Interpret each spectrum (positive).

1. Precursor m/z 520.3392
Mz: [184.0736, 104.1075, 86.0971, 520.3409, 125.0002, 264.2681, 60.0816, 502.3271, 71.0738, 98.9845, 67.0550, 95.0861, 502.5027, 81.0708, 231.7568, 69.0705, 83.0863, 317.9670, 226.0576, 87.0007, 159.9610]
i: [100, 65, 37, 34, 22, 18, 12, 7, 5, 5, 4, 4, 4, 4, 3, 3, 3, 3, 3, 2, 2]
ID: LPC 18:2, C26H50NO7P, [M+H]+; lysophosphatidylcholine by its class-specific fragments. It comes off at 221 s.
Peak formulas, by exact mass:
m/z 60.0816 C3H10N+
m/z 67.0550 C5H7+
m/z 86.0971 C5H12N+
m/z 95.0861 C7H11+
m/z 98.9845 H4O4P+
m/z 104.1075 C5H14NO+
m/z 125.0002 C2H6O4P+
m/z 184.0736 C5H15NO4P+
m/z 520.3409 precursor

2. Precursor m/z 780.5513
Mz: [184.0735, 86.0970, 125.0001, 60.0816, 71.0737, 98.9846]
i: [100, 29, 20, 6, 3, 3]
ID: Lipid: PC 36:5 (C44H78NO8P, [M+H]+). It comes off at 222 s.
Peak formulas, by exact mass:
m/z 60.0816 C3H10N+
m/z 86.0970 C5H12N+
m/z 125.0001 C2H6O4P+
m/z 184.0735 C5H15NO4P+

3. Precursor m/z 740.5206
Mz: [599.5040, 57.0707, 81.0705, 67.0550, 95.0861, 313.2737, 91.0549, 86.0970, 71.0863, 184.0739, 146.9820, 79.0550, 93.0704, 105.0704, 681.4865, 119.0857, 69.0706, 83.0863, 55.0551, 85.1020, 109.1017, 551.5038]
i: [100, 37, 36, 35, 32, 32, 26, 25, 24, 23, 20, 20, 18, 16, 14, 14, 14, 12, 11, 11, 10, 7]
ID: Ion formula C41H75NO8P+; adduct and structure open. Class: Glycerophospholipids. It comes off at 218 s.
Peak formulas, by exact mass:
m/z 55.0551 C4H7+
m/z 57.0707 C4H9+
m/z 67.0550 C5H7+
m/z 69.0706 C5H9+
m/z 71.0863 C5H11+
m/z 79.0550 C6H7+
m/z 81.0705 C6H9+
m/z 83.0863 C6H11+
m/z 85.1020 C6H13+
m/z 86.0970 C5H12N+
m/z 91.0549 C7H7+
m/z 93.0704 C7H9+
m/z 95.0861 C7H11+
m/z 105.0704 C8H9+
m/z 109.1017 C8H13+
m/z 119.0857 C9H11+
m/z 184.0739 C5H15NO4P+
m/z 313.2737 C19H37O3+
m/z 551.5038 C35H67O4+ (loss of C6H8NO4P)
m/z 599.5040 C39H67O4+ (loss of C2H8NO4P)
m/z 681.4865 C39H70O7P+ (loss of C2H5NO)

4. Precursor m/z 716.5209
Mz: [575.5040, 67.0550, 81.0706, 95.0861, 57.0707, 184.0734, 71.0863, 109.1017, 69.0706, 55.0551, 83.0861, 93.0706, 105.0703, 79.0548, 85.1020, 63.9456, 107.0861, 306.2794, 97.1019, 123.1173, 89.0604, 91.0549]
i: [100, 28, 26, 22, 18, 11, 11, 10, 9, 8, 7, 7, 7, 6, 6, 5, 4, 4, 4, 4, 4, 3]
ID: Ion formula C39H75NO8P+; adduct and structure open. Class: Glycerophospholipids. It comes off at 229 s.
Peak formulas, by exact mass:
m/z 55.0551 C4H7+
m/z 57.0707 C4H9+
m/z 67.0550 C5H7+
m/z 69.0706 C5H9+
m/z 71.0863 C5H11+
m/z 79.0548 C6H7+
m/z 81.0706 C6H9+
m/z 83.0861 C6H11+
m/z 85.1020 C6H13+
m/z 93.0706 C7H9+
m/z 95.0861 C7H11+
m/z 97.1019 C7H13+
m/z 105.0703 C8H9+
m/z 107.0861 C8H11+
m/z 109.1017 C8H13+
m/z 184.0734 C5H15NO4P+
m/z 306.2794 C20H36NO+
m/z 575.5040 C37H67O4+ (loss of C2H8NO4P)

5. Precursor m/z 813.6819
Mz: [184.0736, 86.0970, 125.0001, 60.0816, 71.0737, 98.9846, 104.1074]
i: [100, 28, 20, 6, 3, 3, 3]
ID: SM 42:2;O2, C47H93N2O6P, [M+H]+; sphingomyelin by its class-specific fragments. Sum composition; the individual chains are not resolved. It comes off at 236 s.
Peak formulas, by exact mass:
m/z 60.0816 C3H10N+
m/z 86.0970 C5H12N+
m/z 125.0001 C2H6O4P+
m/z 184.0736 C5H15NO4P+

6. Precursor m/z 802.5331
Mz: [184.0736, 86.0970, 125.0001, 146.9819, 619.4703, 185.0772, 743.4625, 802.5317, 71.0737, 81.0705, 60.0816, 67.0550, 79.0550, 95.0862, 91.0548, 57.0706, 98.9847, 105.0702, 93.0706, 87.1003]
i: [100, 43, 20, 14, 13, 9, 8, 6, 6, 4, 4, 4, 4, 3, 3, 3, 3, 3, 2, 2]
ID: Ion formula C44H78NNaO8P+; adduct and structure open. Class: Glycerophospholipids. Another ion of the same compound would help confirm this. It comes off at 224 s.
Peak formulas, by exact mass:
m/z 81.0705 C6H9+
m/z 86.0970 C5H12N+
m/z 146.9819 C2H5NaO4P+
m/z 743.4625 C41H69NaO8P+ (loss of C3H9N)
m/z 802.5317 precursor

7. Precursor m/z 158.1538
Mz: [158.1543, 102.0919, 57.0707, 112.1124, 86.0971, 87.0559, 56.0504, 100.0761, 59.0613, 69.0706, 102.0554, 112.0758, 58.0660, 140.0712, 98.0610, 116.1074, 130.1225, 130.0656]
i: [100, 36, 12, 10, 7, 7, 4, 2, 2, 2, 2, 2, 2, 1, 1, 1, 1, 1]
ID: Ion C9H20NO+, likely [M+H]+ of C9H19NO; structure open. It comes off at 229 s.
Peak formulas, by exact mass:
m/z 56.0504 C3H6N+ (loss of C6H14O)
m/z 57.0707 C4H9+ (loss of C5H11NO)
m/z 58.0660 C3H8N+ (loss of C6H12O)
m/z 69.0706 C5H9+ (loss of C4H11NO)
m/z 86.0971 C5H12N+ (loss of C4H8O)
m/z 100.0761 C5H10NO+ (loss of C4H10)
m/z 102.0919 C5H12NO+ (loss of C4H8)
m/z 112.1124 C7H14N+ (loss of C2H6O)
m/z 158.1543 precursor

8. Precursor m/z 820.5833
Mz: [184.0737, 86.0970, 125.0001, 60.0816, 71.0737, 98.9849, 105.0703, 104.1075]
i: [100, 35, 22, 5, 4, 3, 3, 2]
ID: Ion formula C47H83NO8P+; adduct and structure open. Class: Glycerophospholipids. It comes off at 233 s.
Peak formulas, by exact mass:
m/z 60.0816 C3H10N+
m/z 86.0970 C5H12N+
m/z 125.0001 C2H6O4P+
m/z 184.0737 C5H15NO4P+

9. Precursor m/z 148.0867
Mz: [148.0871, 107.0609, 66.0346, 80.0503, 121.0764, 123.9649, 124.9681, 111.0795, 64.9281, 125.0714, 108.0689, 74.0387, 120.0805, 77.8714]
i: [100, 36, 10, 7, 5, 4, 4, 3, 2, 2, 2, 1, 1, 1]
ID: Ion formula C8H10N3+; adduct and structure open. It comes off at 234 s.
Peak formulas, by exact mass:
m/z 66.0346 C4H4N+ (loss of C4H6N2)
m/z 80.0503 C5H6N+ (loss of C3H4N2)
m/z 107.0609 C6H7N2+ (loss of C2H3N)
m/z 121.0764 C7H9N2+ (loss of HCN)
m/z 148.0871 precursor

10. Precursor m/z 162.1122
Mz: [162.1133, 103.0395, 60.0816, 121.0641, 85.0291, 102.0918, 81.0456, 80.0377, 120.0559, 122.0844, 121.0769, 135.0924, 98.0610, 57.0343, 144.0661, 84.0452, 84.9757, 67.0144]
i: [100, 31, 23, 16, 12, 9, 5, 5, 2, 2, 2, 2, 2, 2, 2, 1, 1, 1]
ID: Ion formula C7H16NO3+; adduct and structure open. It comes off at 231 s.
Peak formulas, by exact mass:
m/z 57.0343 C3H5O+ (loss of C4H11NO2)
m/z 60.0816 C3H10N+ (loss of C4H6O3)
m/z 84.0452 C4H6NO+ (loss of C3H10O2)
m/z 85.0291 C4H5O2+ (loss of C3H11NO)
m/z 98.0610 C5H8NO+ (loss of C2H8O2)
m/z 102.0918 C5H12NO+ (loss of C2H4O2)
m/z 103.0395 C4H7O3+ (loss of C3H9N)
m/z 162.1133 precursor

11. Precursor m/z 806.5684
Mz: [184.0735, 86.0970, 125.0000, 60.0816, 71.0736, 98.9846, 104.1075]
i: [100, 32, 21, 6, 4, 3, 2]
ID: Lipid: PC 38:6 (C46H80NO8P, [M+H]+). It comes off at 223 s.
Peak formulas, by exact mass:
m/z 60.0816 C3H10N+
m/z 86.0970 C5H12N+
m/z 125.0000 C2H6O4P+
m/z 184.0735 C5H15NO4P+

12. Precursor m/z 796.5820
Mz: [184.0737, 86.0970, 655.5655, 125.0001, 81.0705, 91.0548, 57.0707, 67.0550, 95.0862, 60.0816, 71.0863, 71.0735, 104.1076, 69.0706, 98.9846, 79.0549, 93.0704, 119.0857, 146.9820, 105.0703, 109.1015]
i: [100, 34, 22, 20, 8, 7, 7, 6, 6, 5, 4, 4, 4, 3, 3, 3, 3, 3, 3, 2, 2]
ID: Ion formula C45H83NO8P+; adduct and structure open. Class: Glycerophospholipids. It comes off at 222 s.
Peak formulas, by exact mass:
m/z 57.0707 C4H9+
m/z 60.0816 C3H10N+
m/z 67.0550 C5H7+
m/z 71.0863 C5H11+
m/z 81.0705 C6H9+
m/z 86.0970 C5H12N+
m/z 91.0548 C7H7+
m/z 95.0862 C7H11+
m/z 125.0001 C2H6O4P+
m/z 184.0737 C5H15NO4P+

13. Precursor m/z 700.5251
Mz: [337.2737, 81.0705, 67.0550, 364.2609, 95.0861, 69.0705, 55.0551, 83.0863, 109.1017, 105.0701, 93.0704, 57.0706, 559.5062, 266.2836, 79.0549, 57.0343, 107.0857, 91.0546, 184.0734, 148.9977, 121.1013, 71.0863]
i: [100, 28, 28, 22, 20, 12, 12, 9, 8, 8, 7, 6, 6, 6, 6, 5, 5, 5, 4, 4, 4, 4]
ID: Ion formula C39H75NO7P+; adduct and structure open. Class: Glycerophospholipids. It comes off at 238 s.
Peak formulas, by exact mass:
m/z 55.0551 C4H7+
m/z 57.0343 C3H5O+
m/z 57.0706 C4H9+
m/z 67.0550 C5H7+
m/z 69.0705 C5H9+
m/z 79.0549 C6H7+
m/z 81.0705 C6H9+
m/z 83.0863 C6H11+
m/z 91.0546 C7H7+
m/z 93.0704 C7H9+
m/z 95.0861 C7H11+
m/z 105.0701 C8H9+
m/z 107.0857 C8H11+
m/z 109.1017 C8H13+
m/z 184.0734 C5H15NO4P+
m/z 337.2737 C21H37O3+
m/z 364.2609 C22H36O4+•

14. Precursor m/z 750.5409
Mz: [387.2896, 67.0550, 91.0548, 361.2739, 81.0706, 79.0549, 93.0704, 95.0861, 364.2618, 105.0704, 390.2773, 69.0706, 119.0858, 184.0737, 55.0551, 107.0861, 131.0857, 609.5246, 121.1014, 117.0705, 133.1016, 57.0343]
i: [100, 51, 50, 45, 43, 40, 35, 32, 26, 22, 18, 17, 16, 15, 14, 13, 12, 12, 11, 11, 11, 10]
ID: Ion formula C43H77NO7P+; adduct and structure open. Class: Glycerophospholipids. It comes off at 234 s.
Peak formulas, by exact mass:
m/z 55.0551 C4H7+
m/z 57.0343 C3H5O+
m/z 67.0550 C5H7+
m/z 69.0706 C5H9+
m/z 79.0549 C6H7+
m/z 81.0706 C6H9+
m/z 91.0548 C7H7+
m/z 93.0704 C7H9+
m/z 95.0861 C7H11+
m/z 105.0704 C8H9+
m/z 107.0861 C8H11+
m/z 117.0705 C9H9+
m/z 119.0858 C9H11+
m/z 121.1014 C9H13+
m/z 131.0857 C10H11+
m/z 133.1016 C10H13+
m/z 184.0737 C5H15NO4P+
m/z 361.2739 C23H37O3+
m/z 364.2618 C18H39NO4P+
m/z 387.2896 C25H39O3+
m/z 390.2773 C20H41NO4P+

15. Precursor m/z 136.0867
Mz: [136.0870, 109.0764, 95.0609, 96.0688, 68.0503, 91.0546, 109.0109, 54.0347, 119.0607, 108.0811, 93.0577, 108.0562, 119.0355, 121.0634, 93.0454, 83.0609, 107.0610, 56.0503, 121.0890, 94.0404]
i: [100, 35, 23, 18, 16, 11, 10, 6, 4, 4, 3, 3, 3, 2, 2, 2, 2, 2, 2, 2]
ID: Ion formula C7H10N3+; adduct and structure open. It comes off at 225 s.
Peak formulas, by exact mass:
m/z 54.0347 C3H4N+ (loss of C4H6N2)
m/z 56.0503 C3H6N+ (loss of C4H4N2)
m/z 68.0503 C4H6N+ (loss of C3H4N2)
m/z 83.0609 C4H7N2+ (loss of C3H3N)
m/z 93.0454 C5H5N2+ (loss of C2H5N)
m/z 94.0404 C4H4N3+ (loss of C3H6)
m/z 95.0609 C5H7N2+ (loss of C2H3N)
m/z 107.0610 C6H7N2+ (loss of CH3N)
m/z 108.0562 C5H6N3+ (loss of C2H4)
m/z 109.0764 C6H9N2+ (loss of HCN)
m/z 119.0607 C7H7N2+ (loss of NH3)
m/z 136.0870 precursor

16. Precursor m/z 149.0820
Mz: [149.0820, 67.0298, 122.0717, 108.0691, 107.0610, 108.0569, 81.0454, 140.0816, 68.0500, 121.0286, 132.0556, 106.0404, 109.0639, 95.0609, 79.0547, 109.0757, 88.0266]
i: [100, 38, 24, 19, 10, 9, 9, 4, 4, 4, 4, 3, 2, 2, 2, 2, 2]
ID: Ion formula C7H9N4+; adduct and structure open. It comes off at 234 s.
Peak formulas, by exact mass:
m/z 67.0298 C3H3N2+ (loss of C4H6N2)
m/z 68.0500 C4H6N+ (loss of C3H3N3)
m/z 81.0454 C4H5N2+ (loss of C3H4N2)
m/z 95.0609 C5H7N2+ (loss of C2H2N2)
m/z 106.0404 C5H4N3+ (loss of C2H5N)
m/z 107.0610 C6H7N2+ (loss of CH2N2)
m/z 108.0569 C5H6N3+ (loss of C2H3N)
m/z 108.0691 C6H8N2+•
m/z 109.0757 C6H9N2+ (loss of CN2)
m/z 122.0717 C6H8N3+ (loss of HCN)
m/z 132.0556 C7H6N3+ (loss of NH3)
m/z 149.0820 precursor

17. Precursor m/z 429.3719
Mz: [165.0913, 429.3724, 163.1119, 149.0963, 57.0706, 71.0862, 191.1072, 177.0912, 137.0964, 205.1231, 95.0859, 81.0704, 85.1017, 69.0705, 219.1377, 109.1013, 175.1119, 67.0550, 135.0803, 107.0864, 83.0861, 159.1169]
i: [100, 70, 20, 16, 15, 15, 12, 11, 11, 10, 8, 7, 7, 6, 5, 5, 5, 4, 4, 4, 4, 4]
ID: Ion formula C29H49O2+; adduct and structure open. Class: Prenol lipids. It comes off at 235 s.
Possible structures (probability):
Cc1c(C)c2c(c(C)c1O)C=CC(C)(CCCC(C)CCCC(C)CCCC(C)C)O2 as [M+H]+ 0.12
Tocopherylquinone, CC1=C(C)C(=O)C(CCC(C)(O)CCCC(C)CCCC(C)CCCC(C)C)=C(C)C1=O as [M+H-H2O]+ 0.09
Cc1c(C)c2c(c(C)c1O)CCC(C)(CCCC(C)CCCC(C)CCCC(C)(C)O)O2 as [M+H-H2O]+ 0.04
13-hydroxy-alpha-tocopherol, Cc1c(C)c2c(c(C)c1O)CCC(C)(CCCC(C)CCCC(C)CCCC(C)CO)O2 as [M+H-H2O]+ 0.03
none of these 0.72
Peak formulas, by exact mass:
m/z 57.0706 C4H9+
m/z 67.0550 C5H7+
m/z 69.0705 C5H9+
m/z 71.0862 C5H11+
m/z 81.0704 C6H9+
m/z 85.1017 C6H13+
m/z 95.0859 C7H11+
m/z 107.0864 C8H11+
m/z 109.1013 C8H13+
m/z 135.0803 C9H11O+
m/z 137.0964 C9H13O+
m/z 149.0963 C10H13O+
m/z 163.1119 C11H15O+
m/z 165.0913 C10H13O2+
m/z 175.1119 C12H15O+
m/z 177.0912 C11H13O2+
m/z 191.1072 C12H15O2+
m/z 205.1231 C13H17O2+
m/z 429.3724 precursor

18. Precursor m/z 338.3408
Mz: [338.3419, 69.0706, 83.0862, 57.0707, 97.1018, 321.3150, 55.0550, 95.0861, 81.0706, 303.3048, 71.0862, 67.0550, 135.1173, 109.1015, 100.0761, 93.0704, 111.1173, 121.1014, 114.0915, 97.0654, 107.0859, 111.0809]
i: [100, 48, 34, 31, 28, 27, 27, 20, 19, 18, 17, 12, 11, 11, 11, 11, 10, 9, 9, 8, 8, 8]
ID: [M+H]+ of FA 22:1 amide, C22H43NO; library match, given at the level the spectrum supports. Double-bond position and branching are not determined. Class: fatty acid amide. It comes off at 226 s.
Peak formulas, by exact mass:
m/z 55.0550 C4H7+
m/z 57.0707 C4H9+
m/z 67.0550 C5H7+
m/z 69.0706 C5H9+
m/z 71.0862 C5H11+
m/z 81.0706 C6H9+
m/z 83.0862 C6H11+
m/z 93.0704 C7H9+
m/z 95.0861 C7H11+
m/z 97.0654 C6H9O+
m/z 97.1018 C7H13+
m/z 100.0761 C5H10NO+
m/z 107.0859 C8H11+
m/z 109.1015 C8H13+
m/z 111.0809 C7H11O+
m/z 111.1173 C8H15+
m/z 114.0915 C6H12NO+
m/z 121.1014 C9H13+
m/z 135.1173 C10H15+
m/z 303.3048 C22H39+ (loss of H2O + NH3)
m/z 321.3150 C22H41O+ (loss of NH3)
m/z 338.3419 precursor

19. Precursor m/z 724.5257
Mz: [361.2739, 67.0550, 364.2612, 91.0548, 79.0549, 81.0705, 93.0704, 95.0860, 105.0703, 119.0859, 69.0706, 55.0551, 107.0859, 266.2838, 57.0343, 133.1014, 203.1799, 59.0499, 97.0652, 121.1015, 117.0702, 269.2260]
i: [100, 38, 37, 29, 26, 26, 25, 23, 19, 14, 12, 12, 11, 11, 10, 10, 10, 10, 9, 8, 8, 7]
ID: Lipid PE O-36:5 (C41H74NO7P, [M+H]+); chains and positions are not fixed. It comes off at 217 s.
Peak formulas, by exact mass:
m/z 55.0551 C4H7+
m/z 57.0343 C3H5O+
m/z 59.0499 C3H7O+
m/z 67.0550 C5H7+
m/z 69.0706 C5H9+
m/z 79.0549 C6H7+
m/z 81.0705 C6H9+
m/z 91.0548 C7H7+
m/z 93.0704 C7H9+
m/z 95.0860 C7H11+
m/z 97.0652 C6H9O+
m/z 105.0703 C8H9+
m/z 107.0859 C8H11+
m/z 117.0702 C9H9+
m/z 119.0859 C9H11+
m/z 121.1015 C9H13+
m/z 133.1014 C10H13+
m/z 203.1799 C15H23+
m/z 361.2739 C23H37O3+
m/z 364.2612 C18H39NO4P+

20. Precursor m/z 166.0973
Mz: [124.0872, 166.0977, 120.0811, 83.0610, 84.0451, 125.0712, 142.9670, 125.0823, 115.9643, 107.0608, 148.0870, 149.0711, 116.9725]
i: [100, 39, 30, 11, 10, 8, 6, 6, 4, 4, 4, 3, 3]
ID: Ion C8H12N3O+, likely [M+H]+ of C8H11N3O; structure open. It comes off at 222 s.
Peak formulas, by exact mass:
m/z 83.0610 C4H7N2+ (loss of C4H5NO)
m/z 84.0451 C4H6NO+ (loss of C4H6N2)
m/z 124.0872 C6H10N3+ (loss of C2H2O)
m/z 125.0712 C6H9N2O+ (loss of C2H3N)
m/z 166.0977 precursor

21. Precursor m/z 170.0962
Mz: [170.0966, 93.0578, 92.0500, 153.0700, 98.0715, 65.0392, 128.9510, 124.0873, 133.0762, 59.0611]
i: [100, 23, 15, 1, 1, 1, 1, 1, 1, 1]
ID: Ion formula C12H12N+; adduct and structure open. Class: Benzene and substituted derivatives. It comes off at 218 s.
Peak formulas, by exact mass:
m/z 92.0500 C6H6N+ (loss of C6H6)
m/z 93.0578 C6H7N+•
m/z 153.0700 C12H9+ (loss of NH3)
m/z 170.0966 precursor

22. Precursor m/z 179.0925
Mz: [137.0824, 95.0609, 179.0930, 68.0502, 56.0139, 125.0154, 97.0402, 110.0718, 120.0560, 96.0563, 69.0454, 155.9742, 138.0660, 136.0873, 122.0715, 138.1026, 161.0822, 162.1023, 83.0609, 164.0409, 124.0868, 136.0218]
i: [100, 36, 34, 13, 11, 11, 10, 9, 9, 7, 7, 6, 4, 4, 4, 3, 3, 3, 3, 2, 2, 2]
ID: Ion formula C8H11N4O+; adduct and structure open. Class: Azoles. It comes off at 235 s.
Peak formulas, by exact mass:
m/z 56.0139 C2H2NO+ (loss of C6H9N3)
m/z 68.0502 C4H6N+ (loss of C4H5N3O)
m/z 69.0454 C3H5N2+ (loss of C5H6N2O)
m/z 95.0609 C5H7N2+ (loss of C3H4N2O)
m/z 96.0563 C4H6N3+ (loss of C4H5NO)
m/z 97.0402 C4H5N2O+ (loss of C4H6N2)
m/z 110.0718 C5H8N3+ (loss of C3H3NO)
m/z 120.0560 C6H6N3+ (loss of C2H5NO)
m/z 136.0873 C7H10N3+ (loss of HNCO)
m/z 137.0824 C6H9N4+ (loss of C2H2O)
m/z 138.0660 C6H8N3O+ (loss of C2H3N)
m/z 179.0930 precursor

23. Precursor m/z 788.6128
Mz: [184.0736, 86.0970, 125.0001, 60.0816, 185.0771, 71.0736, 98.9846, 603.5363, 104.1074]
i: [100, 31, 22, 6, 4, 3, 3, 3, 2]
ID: Level 3: PC 36:1 | C44H86NO8P | [M+H]+. It comes off at 223 s.
Peak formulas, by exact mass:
m/z 60.0816 C3H10N+
m/z 86.0970 C5H12N+
m/z 125.0001 C2H6O4P+
m/z 184.0736 C5H15NO4P+

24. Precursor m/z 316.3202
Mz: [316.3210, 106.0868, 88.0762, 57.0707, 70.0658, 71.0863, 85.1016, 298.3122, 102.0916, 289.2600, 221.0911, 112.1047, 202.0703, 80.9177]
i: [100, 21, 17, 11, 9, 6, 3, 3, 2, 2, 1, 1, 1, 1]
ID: Ion formula C19H42NO2+; adduct and structure open. It comes off at 215 s.
Peak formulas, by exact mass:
m/z 57.0707 C4H9+
m/z 71.0863 C5H11+
m/z 85.1016 C6H13+
m/z 298.3122 C19H40NO+ (loss of H2O)
m/z 316.3210 precursor

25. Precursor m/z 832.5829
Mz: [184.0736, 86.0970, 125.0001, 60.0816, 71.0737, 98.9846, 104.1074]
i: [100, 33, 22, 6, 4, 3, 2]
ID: PC 40:7, C48H82NO8P, [M+H]+; phosphatidylcholine by its class-specific fragments. Only the total of carbons and double bonds is known. It comes off at 231 s.
Peak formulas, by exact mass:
m/z 60.0816 C3H10N+
m/z 86.0970 C5H12N+
m/z 125.0001 C2H6O4P+
m/z 184.0736 C5H15NO4P+

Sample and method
Source: Mus musculus
Mass spectrometer: Q Exactive Plus
This injection: treatment: uninfected control; latitude and longitude as deposited: 35.19 N, 97.44 W; method: C8 reverse phase, positive polarity, ddMS2, Q Exactive Plus; material: plasma; health: healthy; extract: methanol-water then dichloromethane-methanol
Data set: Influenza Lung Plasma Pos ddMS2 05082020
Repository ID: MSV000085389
